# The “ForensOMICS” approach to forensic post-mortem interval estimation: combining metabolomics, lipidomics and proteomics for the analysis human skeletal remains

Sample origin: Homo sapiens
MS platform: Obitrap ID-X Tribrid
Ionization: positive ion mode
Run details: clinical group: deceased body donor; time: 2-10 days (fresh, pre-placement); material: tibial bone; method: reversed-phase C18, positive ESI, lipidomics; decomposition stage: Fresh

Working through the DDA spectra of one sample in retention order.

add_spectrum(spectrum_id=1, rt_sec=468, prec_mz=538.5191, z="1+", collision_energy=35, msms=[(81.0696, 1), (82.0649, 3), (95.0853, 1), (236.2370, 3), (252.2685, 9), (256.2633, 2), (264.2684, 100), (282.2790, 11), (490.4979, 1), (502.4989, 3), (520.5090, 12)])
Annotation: ceramide; Cer 18:1;O2/16:0; C34H67NO3; [M+H]+. Double-bond positions are not determined.
Peak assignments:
  520.5090 = C34H66NO2+ (loss of H2O)
  282.2790 = C18H36NO+
  264.2684 = C18H34N+
  252.2685 = C17H34N+

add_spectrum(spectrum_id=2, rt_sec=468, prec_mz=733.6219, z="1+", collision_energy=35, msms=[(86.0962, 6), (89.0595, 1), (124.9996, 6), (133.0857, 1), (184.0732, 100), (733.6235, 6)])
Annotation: sphingomyelin; SM 36:0;O2; C41H85N2O6P; [M+H]+.
Peak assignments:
  733.6235 = C41H86N2O6P+ (precursor)
  184.0732 = C5H15NO4P+
  124.9996 = C2H6O4P+
  86.0962 = C5H12N+

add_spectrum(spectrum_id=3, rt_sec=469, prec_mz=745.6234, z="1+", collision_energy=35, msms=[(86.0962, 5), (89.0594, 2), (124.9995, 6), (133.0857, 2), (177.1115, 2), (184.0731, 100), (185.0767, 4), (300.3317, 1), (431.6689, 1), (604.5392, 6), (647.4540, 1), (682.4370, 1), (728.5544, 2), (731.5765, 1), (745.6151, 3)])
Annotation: SM 37:1;O2, C42H85N2O6P, [M+H]+; sphingomyelin by its class-specific fragments. Sum composition; the individual chains are not resolved.
Peak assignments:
  745.6151 = C42H86N2O6P+ (precursor)
  604.5392 = C35H75NO4P+
  184.0731 = C5H15NO4P+
  124.9995 = C2H6O4P+
  86.0962 = C5H12N+

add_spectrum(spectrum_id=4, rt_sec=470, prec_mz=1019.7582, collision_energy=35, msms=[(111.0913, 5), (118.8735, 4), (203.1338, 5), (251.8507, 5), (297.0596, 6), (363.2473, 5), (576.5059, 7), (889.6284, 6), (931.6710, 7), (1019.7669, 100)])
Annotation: No annotation.

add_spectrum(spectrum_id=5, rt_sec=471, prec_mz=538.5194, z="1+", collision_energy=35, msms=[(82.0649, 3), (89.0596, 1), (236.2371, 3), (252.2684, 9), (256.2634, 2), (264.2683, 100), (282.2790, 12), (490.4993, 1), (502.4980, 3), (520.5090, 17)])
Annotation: Lipid: Cer 18:1;O2/16:0 (C34H67NO3, [M+H]+). Double-bond positions are not determined.
Peak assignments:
  520.5090 = C34H66NO2+ (loss of H2O)
  282.2790 = C18H36NO+
  264.2683 = C18H34N+
  252.2684 = C17H34N+

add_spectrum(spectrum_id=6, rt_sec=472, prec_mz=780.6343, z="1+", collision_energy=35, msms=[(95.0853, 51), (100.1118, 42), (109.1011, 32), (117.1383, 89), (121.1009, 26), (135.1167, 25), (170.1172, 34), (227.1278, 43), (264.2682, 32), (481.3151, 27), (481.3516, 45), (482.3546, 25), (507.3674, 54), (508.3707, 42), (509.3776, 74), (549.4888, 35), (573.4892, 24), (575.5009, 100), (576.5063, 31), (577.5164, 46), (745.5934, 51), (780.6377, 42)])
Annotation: hexosylceramide; HexCer 18:1;O2/22:2; C46H85NO8; [M+H]+. Double-bond positions are not determined.
Peak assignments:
  780.6377 = C46H86NO8+ (precursor)
  745.5934 = C46H81O7+ (loss of H2O + NH3)
  577.5164 = C37H69O4+
  575.5009 = C37H67O4+
  507.3674 = C30H51O6+
  481.3516 = C28H49O6+
  481.3151 = C27H45O7+
  264.2682 = C18H34N+
  227.1278 = C12H19O4+
  170.1172 = C9H16NO2+
  135.1167 = C10H15+
  121.1009 = C9H13+
  109.1011 = C8H13+
  100.1118 = C6H14N+
  95.0853 = C7H11+

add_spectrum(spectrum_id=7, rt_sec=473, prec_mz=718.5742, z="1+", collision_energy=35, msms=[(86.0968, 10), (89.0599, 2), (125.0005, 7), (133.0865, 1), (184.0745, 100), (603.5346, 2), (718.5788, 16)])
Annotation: Ion C40H81NO7P+, likely [M+H]+ of C40H80NO7P; structure open. Confidence 0.96.
Peak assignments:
  718.5788 = C40H81NO7P+ (precursor)
  184.0745 = C12H10NO+
  125.0005 = C2H6O4P+
  86.0968 = C5H12N+

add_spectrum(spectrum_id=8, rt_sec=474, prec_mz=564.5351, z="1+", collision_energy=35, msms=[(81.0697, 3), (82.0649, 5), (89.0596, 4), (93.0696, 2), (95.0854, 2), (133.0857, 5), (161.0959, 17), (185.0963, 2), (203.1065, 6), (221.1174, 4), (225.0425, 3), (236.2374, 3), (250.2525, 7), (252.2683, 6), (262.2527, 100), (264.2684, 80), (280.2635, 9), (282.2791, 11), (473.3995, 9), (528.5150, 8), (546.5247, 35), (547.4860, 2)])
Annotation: ceramide; Cer 36:2;O2; C36H69NO3; [M+H]+. Only the total of carbons and double bonds is known.
Peak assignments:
  546.5247 = C36H68NO2+ (loss of H2O)
  282.2791 = C18H36NO+
  280.2635 = C18H34NO+
  264.2684 = C18H34N+
  262.2527 = C18H32N+
  252.2683 = C17H34N+
  250.2525 = C17H32N+
  161.0959 = C11H13O+
  82.0649 = C5H8N+

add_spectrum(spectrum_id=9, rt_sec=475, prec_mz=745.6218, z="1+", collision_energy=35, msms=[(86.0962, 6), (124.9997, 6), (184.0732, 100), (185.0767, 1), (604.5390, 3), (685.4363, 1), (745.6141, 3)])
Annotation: Level 3: SM 37:1;O2 | C42H85N2O6P | [M+H]+.
Peak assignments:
  745.6141 = C42H86N2O6P+ (precursor)
  184.0732 = C5H15NO4P+
  124.9997 = C2H6O4P+
  86.0962 = C5H12N+

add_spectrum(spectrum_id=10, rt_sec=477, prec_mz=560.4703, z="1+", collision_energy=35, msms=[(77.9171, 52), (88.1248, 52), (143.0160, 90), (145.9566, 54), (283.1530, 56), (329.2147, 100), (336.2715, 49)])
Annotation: Unassigned.

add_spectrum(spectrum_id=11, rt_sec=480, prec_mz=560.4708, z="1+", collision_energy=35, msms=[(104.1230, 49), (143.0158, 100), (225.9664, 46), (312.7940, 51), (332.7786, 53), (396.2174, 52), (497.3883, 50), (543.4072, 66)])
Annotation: No annotation.

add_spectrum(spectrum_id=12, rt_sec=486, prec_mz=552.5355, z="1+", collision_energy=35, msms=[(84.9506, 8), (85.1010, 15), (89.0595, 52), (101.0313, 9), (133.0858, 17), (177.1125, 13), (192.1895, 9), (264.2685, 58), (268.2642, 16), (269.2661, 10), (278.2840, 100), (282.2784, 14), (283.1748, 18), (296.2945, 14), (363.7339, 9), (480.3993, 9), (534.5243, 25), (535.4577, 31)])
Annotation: Cer 35:1;O2, C35H69NO3, [M+H]+; ceramide by its class-specific fragments.
Peak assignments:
  534.5243 = C35H68NO2+ (loss of H2O)
  296.2945 = C19H38NO+
  282.2784 = C18H36NO+
  278.2840 = C19H36N+
  264.2685 = C18H34N+
  85.1010 = C6H13+
